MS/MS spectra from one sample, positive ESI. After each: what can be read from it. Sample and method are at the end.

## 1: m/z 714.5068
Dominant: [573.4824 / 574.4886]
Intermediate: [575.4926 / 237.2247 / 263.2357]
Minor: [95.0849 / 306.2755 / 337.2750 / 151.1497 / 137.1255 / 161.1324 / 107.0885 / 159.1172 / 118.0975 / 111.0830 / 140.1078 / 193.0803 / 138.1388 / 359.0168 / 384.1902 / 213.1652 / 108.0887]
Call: phosphatidylethanolamine; PE 34:3; C39H72NO8P; [M+H]+. RT = 9.4 min.
Fragment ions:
- 95.0849 C7H11+
- 140.1078 C8H14NO+
- 159.1172 C12H15+
- 161.1324 C12H17+
- 213.1652 C16H21+
- 263.2357 C18H31O+
- 337.2750 C21H37O3+

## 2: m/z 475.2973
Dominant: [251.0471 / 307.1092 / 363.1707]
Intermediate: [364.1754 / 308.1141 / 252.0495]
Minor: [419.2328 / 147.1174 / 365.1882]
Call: C28H44O4P+; most likely C28H43O4P as [M+H]+. No structure assigned. Class: Organic phosphoric acids and derivatives. (p = 0.90). RT = 7.2 min.
Fragment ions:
- 251.0471 C12H12O4P+
- 307.1092 C16H20O4P+ loss of C12H24
- 363.1707 C20H28O4P+ loss of C8H16
- 419.2328 C24H36O4P+ loss of C4H8
Possible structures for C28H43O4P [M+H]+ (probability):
- bis(2,4-ditert-butylphenyl) hydrogen phosphate, CC(C)(C)c1ccc(OP(=O)(O)Oc2ccc(C(C)(C)C)cc2C(C)(C)C)c(C(C)(C)C)c1 (30%)
- bis(2,6-ditert-butylphenyl) hydrogen phosphate, CC(C)(C)c1cccc(C(C)(C)C)c1OP(=O)(O)Oc1c(C(C)(C)C)cccc1C(C)(C)C (7%)
- CC(C)(C)CC(C)(C)c1ccc(OP(=O)(O)Oc2ccc(C(C)(C)CC(C)(C)C)cc2)cc1 (4%)
- bis(3,5-ditert-butylphenyl) hydrogen phosphate, CC(C)(C)c1cc(OP(=O)(O)Oc2cc(C(C)(C)C)cc(C(C)(C)C)c2)cc(C(C)(C)C)c1 (3%)
- something else (56%)

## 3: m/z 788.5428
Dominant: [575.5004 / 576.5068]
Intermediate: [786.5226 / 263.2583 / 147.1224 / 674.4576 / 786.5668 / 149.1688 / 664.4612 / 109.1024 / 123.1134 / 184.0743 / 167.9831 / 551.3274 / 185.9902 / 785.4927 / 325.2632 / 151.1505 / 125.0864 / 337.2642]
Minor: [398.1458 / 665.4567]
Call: The ion is C42H79NO10P+. Class: Glycerophospholipids. (p = 0.96). RT = 10.6 min.
Fragment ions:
- 109.1024 C8H13+
- 184.0743 C5H15NO4P+
- 575.5004 C37H67O4+
- 674.4576 C39H65NO6P+ loss of C3H14O4

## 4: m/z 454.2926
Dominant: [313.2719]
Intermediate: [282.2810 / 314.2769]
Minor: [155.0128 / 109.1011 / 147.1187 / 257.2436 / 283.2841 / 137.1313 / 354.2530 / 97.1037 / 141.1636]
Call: Level 3: LPE 16:0 | C21H44NO7P | [M+H]+. RT = 6.0 min.
Fragment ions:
- 282.2810 C18H36NO+ loss of C3H9O6P
- 313.2719 C19H37O3+ loss of C2H8NO4P

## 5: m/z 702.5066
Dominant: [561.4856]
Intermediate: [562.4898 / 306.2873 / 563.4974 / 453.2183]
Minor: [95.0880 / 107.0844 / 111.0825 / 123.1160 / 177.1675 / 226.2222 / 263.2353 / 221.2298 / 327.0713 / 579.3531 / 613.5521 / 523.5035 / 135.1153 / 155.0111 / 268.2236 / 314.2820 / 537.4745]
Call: Fragments are those of a phosphatidylethanolamine. Mass fits PE 33:2, C38H72NO8P, as [M+H]+. Only the total of carbons and double bonds is known. RT = 12.2 min.
Fragment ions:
- 107.0844 C8H11+
- 123.1160 C9H15+
- 155.0111 C3H8O5P+
- 263.2353 C18H31O+
- 561.4856 C36H65O4+ loss of C2H8NO4P

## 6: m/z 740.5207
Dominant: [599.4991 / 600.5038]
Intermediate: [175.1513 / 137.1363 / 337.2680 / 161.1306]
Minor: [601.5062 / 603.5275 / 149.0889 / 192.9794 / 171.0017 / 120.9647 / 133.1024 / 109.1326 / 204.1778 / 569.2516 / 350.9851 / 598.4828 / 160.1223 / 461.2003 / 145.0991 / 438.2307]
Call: [M+H]+ of PE 36:4, C41H74NO8P (rule-based lipid annotation). RT = 12.1 min.
Fragment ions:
- 133.1024 C10H13+

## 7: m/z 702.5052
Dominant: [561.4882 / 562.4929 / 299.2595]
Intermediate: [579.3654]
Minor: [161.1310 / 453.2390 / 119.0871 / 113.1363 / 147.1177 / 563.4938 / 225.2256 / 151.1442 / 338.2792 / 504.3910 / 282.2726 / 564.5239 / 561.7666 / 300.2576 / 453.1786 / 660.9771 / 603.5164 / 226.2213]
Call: PE 33:2, C38H72NO8P, [M+H]+; phosphatidylethanolamine by its class-specific fragments. RT = 12.2 min.
Fragment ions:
- 147.1177 C11H15+
- 299.2595 C18H35O3+
- 561.4882 C36H65O4+ loss of C2H8NO4P
- 562.4929 C32H69NO4P+ loss of C6H4O4

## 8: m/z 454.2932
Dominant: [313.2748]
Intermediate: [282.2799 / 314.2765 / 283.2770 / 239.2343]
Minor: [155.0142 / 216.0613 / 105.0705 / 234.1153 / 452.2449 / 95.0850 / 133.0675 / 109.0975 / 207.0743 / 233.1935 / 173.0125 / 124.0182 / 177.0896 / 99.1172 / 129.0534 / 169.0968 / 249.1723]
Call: lysophosphatidylethanolamine; LPE 16:0; C21H44NO7P; [M+H]+. RT = 6.0 min.
Fragment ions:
- 282.2799 C18H36NO+ loss of C3H9O6P
- 313.2748 C19H37O3+ loss of C2H8NO4P

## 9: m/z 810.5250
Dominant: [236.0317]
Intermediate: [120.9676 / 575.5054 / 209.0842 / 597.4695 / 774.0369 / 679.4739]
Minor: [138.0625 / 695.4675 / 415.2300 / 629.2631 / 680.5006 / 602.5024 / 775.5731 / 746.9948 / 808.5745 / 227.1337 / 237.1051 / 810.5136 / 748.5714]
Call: C42H78NNaO10P+; most likely C42H78NO10P as [M+Na]+. No structure assigned. Class: Glycerophospholipids. (p = 0.95). RT = 11.1 min.
Fragment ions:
- 120.9676 C2H2O4P+
- 209.0842 C14H11NO+•

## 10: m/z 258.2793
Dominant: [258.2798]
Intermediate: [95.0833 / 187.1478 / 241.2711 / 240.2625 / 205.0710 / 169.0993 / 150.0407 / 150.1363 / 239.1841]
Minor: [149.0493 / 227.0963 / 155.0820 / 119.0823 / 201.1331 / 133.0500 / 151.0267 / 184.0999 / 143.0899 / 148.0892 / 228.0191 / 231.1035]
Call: No annotation. RT = 5.6 min

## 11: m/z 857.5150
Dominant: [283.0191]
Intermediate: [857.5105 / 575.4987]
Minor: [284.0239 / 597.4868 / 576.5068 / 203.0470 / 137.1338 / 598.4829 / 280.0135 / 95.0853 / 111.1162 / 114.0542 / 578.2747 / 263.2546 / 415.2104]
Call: C43H79NaO13P+; most likely C43H79O13P as [M+Na]+. No structure assigned. (p = 0.94). RT = 12.2 min.
Fragment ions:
- 283.0191 C6H13NaO9P+
- 857.5105 C43H79NaO13P+ precursor

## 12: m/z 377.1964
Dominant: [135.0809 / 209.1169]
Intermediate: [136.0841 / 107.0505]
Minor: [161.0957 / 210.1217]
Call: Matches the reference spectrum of Bisphenol A bis(2,3-dihydroxypropyl) ether. Formula C21H28O6, ion [M+H]+, structure CC(C)(c1ccc(OCC(O)CO)cc1)c1ccc(OCC(O)CO)cc1. RT = 3.7 min.
Fragment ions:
- 107.0505 C7H7O+
- 135.0809 C9H11O+
- 161.0957 C11H13O+
- 209.1169 C12H17O3+ loss of C9H12O3

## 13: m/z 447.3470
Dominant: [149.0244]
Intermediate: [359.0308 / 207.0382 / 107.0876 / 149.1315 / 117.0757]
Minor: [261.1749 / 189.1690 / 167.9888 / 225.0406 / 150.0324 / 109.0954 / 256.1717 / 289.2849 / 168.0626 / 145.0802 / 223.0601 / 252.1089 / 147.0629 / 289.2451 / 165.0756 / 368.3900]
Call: The ion is C28H47O4+. Class: Benzene and substituted derivatives. (p = 0.90). RT = 9.2 min.
Fragment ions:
- 149.0244 C8H5O3+
- 149.1315 C11H17+

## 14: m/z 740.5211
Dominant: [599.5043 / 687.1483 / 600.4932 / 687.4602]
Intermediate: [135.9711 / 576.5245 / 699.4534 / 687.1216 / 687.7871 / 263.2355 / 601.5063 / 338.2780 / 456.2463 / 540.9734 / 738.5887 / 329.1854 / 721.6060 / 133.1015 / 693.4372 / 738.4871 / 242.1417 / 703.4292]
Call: PE 36:4, C41H74NO8P, [M+H]+; phosphatidylethanolamine by its class-specific fragments. RT = 10.7 min.
Fragment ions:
- 133.1015 C10H13+
- 263.2355 C18H31O+
- 329.1854 C17H30O4P+
- 599.5043 C39H67O4+ loss of C2H8NO4P

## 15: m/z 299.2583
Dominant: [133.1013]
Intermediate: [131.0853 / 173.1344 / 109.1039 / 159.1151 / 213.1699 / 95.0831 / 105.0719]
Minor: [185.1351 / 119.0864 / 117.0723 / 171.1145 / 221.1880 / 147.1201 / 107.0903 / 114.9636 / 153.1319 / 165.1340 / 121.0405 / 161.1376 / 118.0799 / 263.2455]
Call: The ion is C18H35O3+. (p = 0.94). RT = 6.7 min.
Fragment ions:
- 119.0864 C9H11+ loss of C9H24O3
- 131.0853 C10H11+ loss of C8H24O3
- 133.1013 C10H13+ loss of C8H22O3

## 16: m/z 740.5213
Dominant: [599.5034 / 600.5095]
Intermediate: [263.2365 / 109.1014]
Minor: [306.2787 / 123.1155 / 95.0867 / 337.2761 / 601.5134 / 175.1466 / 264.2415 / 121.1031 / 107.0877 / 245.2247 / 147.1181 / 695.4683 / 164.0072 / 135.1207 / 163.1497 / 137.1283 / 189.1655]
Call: Fragments are those of a phosphatidylethanolamine. Mass fits PE 36:4, C41H74NO8P, as [M+H]+. RT = 12.2 min.
Fragment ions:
- 95.0867 C7H11+
- 109.1014 C8H13+
- 263.2365 C18H31O+
- 306.2787 C20H36NO+
- 599.5034 C39H67O4+ loss of C2H8NO4P

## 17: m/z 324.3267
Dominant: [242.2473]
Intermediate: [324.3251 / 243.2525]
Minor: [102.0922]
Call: C21H42NO+; most likely C21H41NO as [M+H]+. No structure assigned. (p = 0.99). RT = 8.0 min.
Fragment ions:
- 102.0922 C5H12NO+
- 242.2473 C15H32NO+ loss of C6H10
- 324.3251 C21H42NO+ precursor
Possible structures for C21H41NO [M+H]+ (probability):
- CCCCCCCCCCCCCCC(=O)NC1CCCCC1 (in silico) (23%)
- something else (77%)

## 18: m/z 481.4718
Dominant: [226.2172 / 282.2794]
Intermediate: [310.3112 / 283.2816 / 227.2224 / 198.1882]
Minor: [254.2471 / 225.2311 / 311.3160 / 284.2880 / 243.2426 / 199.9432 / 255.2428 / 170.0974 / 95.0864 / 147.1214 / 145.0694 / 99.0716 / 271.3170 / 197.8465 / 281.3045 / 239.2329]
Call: C30H61N2O2+; most likely C30H60N2O2 as [M+H]+. No structure assigned. (p = 0.93). RT = 9.1 min.
Fragment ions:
- 225.2311 C14H29N2+
- 226.2172 C14H28NO+
- 243.2426 C14H31N2O+
- 254.2471 C16H32NO+
- 282.2794 C18H36NO+ loss of C12H25NO
- 310.3112 C20H40NO+ loss of C10H21NO
Possible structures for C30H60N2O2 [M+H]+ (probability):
- CCCCCCCCCCCCCCCC(=O)NCCNC(=O)CCCCCCCCCCC (in silico) (18%)
- something else (82%)

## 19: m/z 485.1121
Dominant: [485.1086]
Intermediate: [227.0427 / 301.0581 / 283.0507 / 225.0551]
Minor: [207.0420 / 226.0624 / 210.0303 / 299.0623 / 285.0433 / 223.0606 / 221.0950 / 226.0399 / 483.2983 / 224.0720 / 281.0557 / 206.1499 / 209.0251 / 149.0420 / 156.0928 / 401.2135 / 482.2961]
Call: The ion is C23H21F3N2NaO3S+. Another ion of the same compound would help confirm this. (p = 0.90). RT = 7.2 min

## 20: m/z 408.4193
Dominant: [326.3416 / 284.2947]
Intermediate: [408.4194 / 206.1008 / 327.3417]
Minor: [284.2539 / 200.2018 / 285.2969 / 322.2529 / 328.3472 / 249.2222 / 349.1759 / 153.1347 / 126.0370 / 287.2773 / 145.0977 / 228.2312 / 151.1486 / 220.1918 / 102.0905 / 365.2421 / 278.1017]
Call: C27H54NO+; most likely C27H53NO as [M+H]+. No structure assigned. Class: Fatty Acyls. (p = 0.92). RT = 9.6 min.
Fragment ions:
- 200.2018 C12H26NO+
- 284.2947 C18H38NO+ loss of C9H16
- 326.3416 C21H44NO+ loss of C6H10
- 408.4194 C27H54NO+ precursor

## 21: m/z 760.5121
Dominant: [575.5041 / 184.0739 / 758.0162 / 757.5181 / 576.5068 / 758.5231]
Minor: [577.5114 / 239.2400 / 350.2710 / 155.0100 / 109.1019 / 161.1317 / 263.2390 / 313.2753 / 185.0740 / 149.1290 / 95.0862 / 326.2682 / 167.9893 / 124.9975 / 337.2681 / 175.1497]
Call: Fragments are those of a phosphatidylserine. Mass fits PS 34:2, C40H74NO10P, as [M+H]+. RT = 8.5 min.
Fragment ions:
- 109.1019 C8H13+
- 155.0100 C3H8O5P+
- 161.1317 C12H17+
- 263.2390 C18H31O+
- 350.2710 C21H36NO3+
- 575.5041 C37H67O4+ loss of C3H8NO6P

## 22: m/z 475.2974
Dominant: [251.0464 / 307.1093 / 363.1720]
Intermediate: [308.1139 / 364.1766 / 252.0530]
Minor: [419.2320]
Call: C28H44O4P+; most likely C28H43O4P as [M+H]+. No structure assigned. Class: Organic phosphoric acids and derivatives. (p = 0.90). RT = 7.2 min.
Fragment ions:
- 251.0464 C12H12O4P+
- 252.0530 C12H13O4P+•
- 307.1093 C16H20O4P+ loss of C12H24
- 363.1720 C20H28O4P+ loss of C8H16
- 419.2320 C24H36O4P+ loss of C4H8
Possible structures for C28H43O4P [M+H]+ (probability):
- bis(2,4-ditert-butylphenyl) hydrogen phosphate, CC(C)(C)c1ccc(OP(=O)(O)Oc2ccc(C(C)(C)C)cc2C(C)(C)C)c(C(C)(C)C)c1 (30%)
- bis(2,6-ditert-butylphenyl) hydrogen phosphate, CC(C)(C)c1cccc(C(C)(C)C)c1OP(=O)(O)Oc1c(C(C)(C)C)cccc1C(C)(C)C (7%)
- CC(C)(C)CC(C)(C)c1ccc(OP(=O)(O)Oc2ccc(C(C)(C)CC(C)(C)C)cc2)cc1 (4%)
- bis(3,5-ditert-butylphenyl) hydrogen phosphate, CC(C)(C)c1cc(OP(=O)(O)Oc2cc(C(C)(C)C)cc(C(C)(C)C)c2)cc(C(C)(C)C)c1 (3%)
- something else (56%)

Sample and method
Species: Trachymyrmex septentrionalis fungus garden (with Leucoagaricus fungus)
Mass spectrometer: maXis
Study design: Fungus gardens of the ant Trachymyrmex septentrionalis were collected from colonies at several sites and extracted with dichloromethane-methanol. The study is a survey of fungus garden chemistry by LC-MS/MS, with solvent blanks and standard mixes as controls.
Run details: method: UPLC C18 reversed phase, maXis Q-TOF, ESI positive; material: fungus garden; health: healthy; extract: dichloromethane-methanol 2:1; latitude and longitude as deposited: 33.08 N, 81.77 W; setting: Georgia (colony collection site)
Study: Fungus-growing T. septentrionalis Gardens Extracts LC-MS/MS
